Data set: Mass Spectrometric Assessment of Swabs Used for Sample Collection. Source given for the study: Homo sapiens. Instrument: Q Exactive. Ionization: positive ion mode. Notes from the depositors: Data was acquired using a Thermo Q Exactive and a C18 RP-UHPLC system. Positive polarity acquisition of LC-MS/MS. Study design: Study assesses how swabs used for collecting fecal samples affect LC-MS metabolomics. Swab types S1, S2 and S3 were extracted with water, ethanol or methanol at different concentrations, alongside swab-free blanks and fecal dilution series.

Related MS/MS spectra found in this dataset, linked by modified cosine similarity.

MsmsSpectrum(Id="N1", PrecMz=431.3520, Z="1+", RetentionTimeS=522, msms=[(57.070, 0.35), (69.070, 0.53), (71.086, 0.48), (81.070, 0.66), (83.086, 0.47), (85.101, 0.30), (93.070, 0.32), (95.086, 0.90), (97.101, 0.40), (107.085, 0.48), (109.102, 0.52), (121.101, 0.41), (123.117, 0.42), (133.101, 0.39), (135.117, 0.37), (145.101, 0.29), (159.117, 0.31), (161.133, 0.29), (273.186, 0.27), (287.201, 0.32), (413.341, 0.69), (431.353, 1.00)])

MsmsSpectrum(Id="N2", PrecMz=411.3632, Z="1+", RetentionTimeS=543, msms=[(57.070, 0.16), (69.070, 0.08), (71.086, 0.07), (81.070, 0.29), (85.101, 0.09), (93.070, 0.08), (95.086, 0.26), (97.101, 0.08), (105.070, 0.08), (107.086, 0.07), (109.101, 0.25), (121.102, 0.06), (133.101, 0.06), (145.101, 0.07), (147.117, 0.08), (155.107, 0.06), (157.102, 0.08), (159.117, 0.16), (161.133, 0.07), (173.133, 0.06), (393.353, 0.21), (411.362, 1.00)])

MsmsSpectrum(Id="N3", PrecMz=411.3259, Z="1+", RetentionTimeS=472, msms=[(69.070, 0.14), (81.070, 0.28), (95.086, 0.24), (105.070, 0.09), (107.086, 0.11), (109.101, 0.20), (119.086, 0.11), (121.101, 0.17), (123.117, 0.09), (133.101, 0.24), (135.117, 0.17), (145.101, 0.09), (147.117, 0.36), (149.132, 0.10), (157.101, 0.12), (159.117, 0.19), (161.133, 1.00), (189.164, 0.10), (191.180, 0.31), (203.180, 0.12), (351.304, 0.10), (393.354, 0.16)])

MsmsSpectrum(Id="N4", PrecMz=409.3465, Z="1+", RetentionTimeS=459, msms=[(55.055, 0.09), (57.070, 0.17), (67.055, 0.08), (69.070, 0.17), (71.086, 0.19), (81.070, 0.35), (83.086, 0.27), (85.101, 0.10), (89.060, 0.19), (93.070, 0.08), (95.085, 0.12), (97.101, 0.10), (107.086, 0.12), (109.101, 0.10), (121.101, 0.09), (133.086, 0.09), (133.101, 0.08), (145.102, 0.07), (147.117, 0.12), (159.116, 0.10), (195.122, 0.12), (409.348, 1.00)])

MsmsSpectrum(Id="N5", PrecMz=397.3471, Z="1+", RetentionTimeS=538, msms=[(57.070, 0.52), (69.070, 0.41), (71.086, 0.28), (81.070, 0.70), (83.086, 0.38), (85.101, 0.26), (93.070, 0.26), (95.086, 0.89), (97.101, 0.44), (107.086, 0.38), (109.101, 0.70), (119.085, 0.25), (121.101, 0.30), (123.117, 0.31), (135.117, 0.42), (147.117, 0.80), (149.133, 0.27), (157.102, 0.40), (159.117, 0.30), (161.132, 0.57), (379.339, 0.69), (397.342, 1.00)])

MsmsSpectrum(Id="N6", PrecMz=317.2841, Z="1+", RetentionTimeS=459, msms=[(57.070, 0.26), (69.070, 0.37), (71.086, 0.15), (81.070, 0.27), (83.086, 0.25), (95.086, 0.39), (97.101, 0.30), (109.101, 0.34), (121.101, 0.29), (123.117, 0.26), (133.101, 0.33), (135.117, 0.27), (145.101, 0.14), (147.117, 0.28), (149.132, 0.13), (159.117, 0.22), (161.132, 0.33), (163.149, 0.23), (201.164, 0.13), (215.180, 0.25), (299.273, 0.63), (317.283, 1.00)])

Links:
N1 vs N5: delta m/z 34.005, +H2O2
N5 vs N6: delta m/z 80.063, +C6H8
N3 vs N5: delta m/z 13.979, +O -H2
N4 vs N5: delta m/z 11.999, +C
N2 vs N5: delta m/z 14.016, +CH2

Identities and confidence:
N5: Assigned ions: 147.117 C11H15+, 95.086 C7H11+, 81.070 C6H9+. [M+H]+ of C28H44O. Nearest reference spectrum ergocalciferol, C=C1CCC(O)CC1=CC=C1CCCC2(C)C1CCC2C(C)C=CC(C)C(C)C; the fit is partial, so an isomer is as likely.
N1: Level 3: related to the [M+H-H2O]+ ion of cholestan-6-oxo-3,5-diol (LMST01010126), CC(C)CCCC(C)C1CCC2C3CC(=O)C4(O)CC(O)CCC4(C)C3CCC12C, with +CH2O (+30.0106 Da). Ion formula C28H47O3+. The formula is firmer than the structure.
N6: The ion is C22H37O+.
N3: Tentative composition C28H43O2+.
N4: The ion is C29H45O+. May be an in-source fragment. Confidence 0.91.
N2: Likely formula C29H46O ([M+H]+, ion C29H47O+).
